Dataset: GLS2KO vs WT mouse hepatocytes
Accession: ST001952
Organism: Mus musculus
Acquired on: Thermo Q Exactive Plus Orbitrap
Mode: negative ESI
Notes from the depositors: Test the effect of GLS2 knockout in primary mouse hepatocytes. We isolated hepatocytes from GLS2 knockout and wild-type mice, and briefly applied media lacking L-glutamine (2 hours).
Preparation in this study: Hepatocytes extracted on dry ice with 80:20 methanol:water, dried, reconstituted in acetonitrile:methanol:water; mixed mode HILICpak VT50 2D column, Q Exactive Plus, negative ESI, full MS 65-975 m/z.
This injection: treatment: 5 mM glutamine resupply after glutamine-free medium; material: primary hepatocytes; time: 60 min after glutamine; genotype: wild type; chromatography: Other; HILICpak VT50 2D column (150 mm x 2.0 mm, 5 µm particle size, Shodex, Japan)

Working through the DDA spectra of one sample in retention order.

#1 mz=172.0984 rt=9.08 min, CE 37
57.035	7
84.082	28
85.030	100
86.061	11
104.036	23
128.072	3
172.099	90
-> Ion C8H14NO3-, likely [M-H]- of C8H15NO3; structure open.
Peaks:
- m/z 172.099 precursor
- m/z 104.036 C3H6NO3- (C5H8 lost)
- m/z 86.061 C4H8NO- (C4H6O2 lost)
- m/z 85.030 C4H5O2- (C4H9NO lost)
- m/z 84.082 C5H10N- (C3H4O3 lost)
- m/z 57.035 C3H5O-
Chance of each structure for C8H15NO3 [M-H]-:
- 32% CC(C)(C(=O)O)N1CCOCC1
- 68% other

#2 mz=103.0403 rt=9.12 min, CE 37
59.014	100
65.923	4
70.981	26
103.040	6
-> Ion formula C4H7O3-; adduct and structure open.
Peaks:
- m/z 103.040 precursor
- m/z 59.014 C2H3O2- (C2H4O lost)

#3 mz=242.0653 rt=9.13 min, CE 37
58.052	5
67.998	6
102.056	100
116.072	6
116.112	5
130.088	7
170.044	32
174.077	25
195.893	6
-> Ion C8H13NNaO6-, likely [M-H+HCOONa]- of C7H13NO4; structure open. Another ion of the same compound would help confirm this.
Peaks:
- m/z 174.077 C7H12NO4- (CHNaO2 lost)
- m/z 170.044 C5H9NNaO4- (C3H4O2 lost)
- m/z 130.088 C6H12NO2-
- m/z 116.072 C5H10NO2-
- m/z 102.056 C4H8NO2-

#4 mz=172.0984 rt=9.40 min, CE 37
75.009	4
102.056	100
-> Ion C8H14NO3-, likely [M-H]- of C8H15NO3; structure open.
Peaks:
- m/z 102.056 C4H8NO2- (C4H6O lost)
- m/z 75.009 C2H3O3- (C6H11N lost)

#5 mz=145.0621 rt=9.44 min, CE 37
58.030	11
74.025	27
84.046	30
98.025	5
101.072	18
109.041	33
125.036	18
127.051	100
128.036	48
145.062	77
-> Neutral formula C5H10N2O3 ([M-H]-); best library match Glutamine, SMILES N=C(O)CCC(N)C(=O)O. Ambiguous: Ala-gly (CC(N)C(=O)NCC(=O)O) fits too.
Peaks:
- m/z 145.062 precursor
- m/z 128.036 C5H6NO3- (NH3 lost)
- m/z 127.051 C5H7N2O2- (H2O lost)
- m/z 109.041 C5H5N2O- (2 H2O lost)
- m/z 101.072 C4H9N2O- (CO2 lost)
- m/z 98.025 C4H4NO2- (CH5NO lost)
- m/z 84.046 C4H6NO- (CH3NO2 lost)
- m/z 74.025 C2H4NO2- (C3H5NO lost)
- m/z 58.030 C2H4NO- (C3H5NO2 lost)

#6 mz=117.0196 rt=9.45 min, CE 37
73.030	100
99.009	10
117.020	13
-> Ion C4H5O4-, likely [M-H]- of C4H6O4; structure open.
Peaks:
- m/z 117.020 precursor
- m/z 99.009 C4H3O3- (H2O lost)
- m/z 73.030 C3H5O2- (CO2 lost)
Chance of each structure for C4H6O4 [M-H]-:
- 36% Succinic acid, O=C(O)CCC(=O)O
- 64% other

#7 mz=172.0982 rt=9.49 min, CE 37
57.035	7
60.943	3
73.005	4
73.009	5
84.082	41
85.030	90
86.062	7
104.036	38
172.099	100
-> Ion C8H14NO3-, likely [M-H]- of C8H15NO3; structure open.
Peaks:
- m/z 172.099 precursor
- m/z 104.036 C3H6NO3- (C5H8 lost)
- m/z 86.062 C4H8NO- (C4H6O2 lost)
- m/z 85.030 C4H5O2- (C4H9NO lost)
- m/z 84.082 C5H10N- (C3H4O3 lost)
- m/z 57.035 C3H5O-
Chance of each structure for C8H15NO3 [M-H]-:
- 32% CC(C)(C(=O)O)N1CCOCC1
- 68% other

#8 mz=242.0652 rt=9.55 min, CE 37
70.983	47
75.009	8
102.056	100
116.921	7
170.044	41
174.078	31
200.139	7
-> Ion C8H13NNaO6-, likely [M-H+HCOONa]- of C7H13NO4; structure open. Another ion of the same compound would help confirm this.
Peaks:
- m/z 174.078 C7H12NO4- (CHNaO2 lost)
- m/z 170.044 C5H9NNaO4- (C3H4O2 lost)
- m/z 102.056 C4H8NO2-
- m/z 75.009 C2H3O3-

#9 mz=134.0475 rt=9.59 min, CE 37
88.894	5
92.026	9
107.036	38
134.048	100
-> Ion formula C5H4N5-; adduct and structure open.
Peaks:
- m/z 134.048 precursor
- m/z 107.036 C4H3N4- (HCN lost)
- m/z 92.026 C4H2N3- (CH2N2 lost)

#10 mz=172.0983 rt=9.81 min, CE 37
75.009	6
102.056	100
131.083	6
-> Ion C8H14NO3-, likely [M-H]- of C8H15NO3; structure open.
Peaks:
- m/z 102.056 C4H8NO2- (C4H6O lost)
- m/z 75.009 C2H3O3- (C6H11N lost)

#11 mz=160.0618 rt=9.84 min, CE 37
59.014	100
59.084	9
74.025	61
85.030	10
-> Ion formula C6H10NO4-; adduct and structure open.
Peaks:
- m/z 85.030 C4H5O2- (C2H5NO2 lost)
- m/z 74.025 C2H4NO2- (C4H6O2 lost)
- m/z 59.014 C2H3O2-

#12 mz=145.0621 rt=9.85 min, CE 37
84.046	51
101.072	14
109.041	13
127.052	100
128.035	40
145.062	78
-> Putatively Glutamine (C5H10N2O3, [M-H]-): N=C(O)CCC(N)C(=O)O.
Peaks:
- m/z 145.062 precursor
- m/z 128.035 C5H6NO3- (NH3 lost)
- m/z 127.052 C5H7N2O2- (H2O lost)
- m/z 109.041 C5H5N2O- (2 H2O lost)
- m/z 101.072 C4H9N2O- (CO2 lost)
- m/z 84.046 C4H6NO- (CH3NO2 lost)

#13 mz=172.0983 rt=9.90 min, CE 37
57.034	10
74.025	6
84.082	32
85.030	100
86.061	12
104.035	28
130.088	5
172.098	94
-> Ion C8H14NO3-, likely [M-H]- of C8H15NO3; structure open.
Peaks:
- m/z 172.098 precursor
- m/z 130.088 C6H12NO2- (C2H2O lost)
- m/z 104.035 C3H6NO3- (C5H8 lost)
- m/z 86.061 C4H8NO- (C4H6O2 lost)
- m/z 85.030 C4H5O2- (C4H9NO lost)
- m/z 84.082 C5H10N- (C3H4O3 lost)
- m/z 74.025 C2H4NO2- (C6H10O lost)
- m/z 57.034 C3H5O-
Chance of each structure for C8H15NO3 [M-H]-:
- 32% CC(C)(C(=O)O)N1CCOCC1
- 68% other

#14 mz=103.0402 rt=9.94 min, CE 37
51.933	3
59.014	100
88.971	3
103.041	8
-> Ion formula C4H7O3-; adduct and structure open.
Peaks:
- m/z 103.041 precursor
- m/z 59.014 C2H3O2- (C2H4O lost)

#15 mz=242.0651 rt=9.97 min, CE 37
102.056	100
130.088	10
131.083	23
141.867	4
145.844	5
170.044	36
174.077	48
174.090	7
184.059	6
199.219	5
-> Unassigned.

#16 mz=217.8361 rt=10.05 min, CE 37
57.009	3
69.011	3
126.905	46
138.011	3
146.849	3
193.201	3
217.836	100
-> No confident match or formula.

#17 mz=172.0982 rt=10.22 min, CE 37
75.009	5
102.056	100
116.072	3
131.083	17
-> Ion C8H14NO3-, likely [M-H]- of C8H15NO3; structure open.
Peaks:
- m/z 102.056 C4H8NO2- (C4H6O lost)
- m/z 75.009 C2H3O3- (C6H11N lost)

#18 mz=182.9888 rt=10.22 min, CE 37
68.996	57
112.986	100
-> Ion formula C3HF6O2-; adduct and structure open.
Peaks:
- m/z 112.986 C2F3O2- (CHF3 lost)
- m/z 68.996 CF3-

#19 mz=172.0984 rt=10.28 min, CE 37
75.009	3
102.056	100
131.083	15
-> Ion C8H14NO3-, likely [M-H]- of C8H15NO3; structure open. Likely class: Carboxylic acids and derivatives.
Peaks:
- m/z 102.056 C4H8NO2- (C4H6O lost)

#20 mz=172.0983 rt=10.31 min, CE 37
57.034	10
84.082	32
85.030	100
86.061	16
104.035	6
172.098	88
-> Ion C8H14NO3-, likely [M-H]- of C8H15NO3; structure open.
Peaks:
- m/z 172.098 precursor
- m/z 104.035 C3H6NO3- (C5H8 lost)
- m/z 86.061 C4H8NO- (C4H6O2 lost)
- m/z 85.030 C4H5O2- (C4H9NO lost)
- m/z 84.082 C5H10N- (C3H4O3 lost)
- m/z 57.034 C3H5O-
Chance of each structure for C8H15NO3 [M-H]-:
- 33% CC(C)(C(=O)O)N1CCOCC1
- 67% other

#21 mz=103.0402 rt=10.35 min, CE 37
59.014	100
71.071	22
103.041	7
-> Ion formula C4H7O3-; adduct and structure open.
Peaks:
- m/z 103.041 precursor
- m/z 59.014 C2H3O2- (C2H4O lost)

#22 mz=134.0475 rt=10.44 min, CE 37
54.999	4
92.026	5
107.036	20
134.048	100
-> Ion formula C5H4N5-; adduct and structure open.
Peaks:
- m/z 134.048 precursor
- m/z 107.036 C4H3N4- (HCN lost)
- m/z 92.026 C4H2N3- (CH2N2 lost)

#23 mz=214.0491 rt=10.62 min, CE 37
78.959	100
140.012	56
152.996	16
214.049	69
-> Ion formula C5H13NO6P-; adduct and structure open. Likely class: Glycerophospholipids.
Peaks:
- m/z 214.049 precursor
- m/z 152.996 C3H6O5P- (C2H7NO lost)
- m/z 140.012 C2H7NO4P- (C3H6O2 lost)
- m/z 78.959 O3P-

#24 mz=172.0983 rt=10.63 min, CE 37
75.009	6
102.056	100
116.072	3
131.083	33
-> Ion C8H14NO3-, likely [M-H]- of C8H15NO3; structure open.
Peaks:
- m/z 102.056 C4H8NO2- (C4H6O lost)
- m/z 75.009 C2H3O3- (C6H11N lost)

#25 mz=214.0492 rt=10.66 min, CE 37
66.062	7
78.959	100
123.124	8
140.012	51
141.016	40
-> Ion formula C5H13NO6P-; adduct and structure open.
Peaks:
- m/z 140.012 C2H7NO4P- (C3H6O2 lost)
- m/z 78.959 O3P-

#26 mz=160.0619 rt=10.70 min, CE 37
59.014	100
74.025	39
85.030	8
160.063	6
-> Ion formula C6H10NO4-; adduct and structure open.
Peaks:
- m/z 160.063 precursor
- m/z 85.030 C4H5O2- (C2H5NO2 lost)
- m/z 74.025 C2H4NO2- (C4H6O2 lost)
- m/z 59.014 C2H3O2-

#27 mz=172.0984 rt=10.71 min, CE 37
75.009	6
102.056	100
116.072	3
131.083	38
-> Ion C8H14NO3-, likely [M-H]- of C8H15NO3; structure open.
Peaks:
- m/z 102.056 C4H8NO2- (C4H6O lost)
- m/z 75.009 C2H3O3- (C6H11N lost)

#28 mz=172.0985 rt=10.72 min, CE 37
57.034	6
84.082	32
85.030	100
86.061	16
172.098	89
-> Ion C8H14NO3-, likely [M-H]- of C8H15NO3; structure open.
Peaks:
- m/z 172.098 precursor
- m/z 86.061 C4H8NO- (C4H6O2 lost)
- m/z 85.030 C4H5O2- (C4H9NO lost)
- m/z 84.082 C5H10N- (C3H4O3 lost)
- m/z 57.034 C3H5O-
Chance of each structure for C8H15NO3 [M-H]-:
- 33% CC(C)(C(=O)O)N1CCOCC1
- 67% other

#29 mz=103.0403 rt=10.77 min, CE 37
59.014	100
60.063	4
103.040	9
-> Ion formula C4H7O3-; adduct and structure open.
Peaks:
- m/z 103.040 precursor
- m/z 59.014 C2H3O2- (C2H4O lost)

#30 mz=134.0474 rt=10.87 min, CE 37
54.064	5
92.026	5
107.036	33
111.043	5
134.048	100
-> Ion formula C5H4N5-; adduct and structure open.
Peaks:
- m/z 134.048 precursor
- m/z 107.036 C4H3N4- (HCN lost)
- m/z 92.026 C4H2N3- (CH2N2 lost)
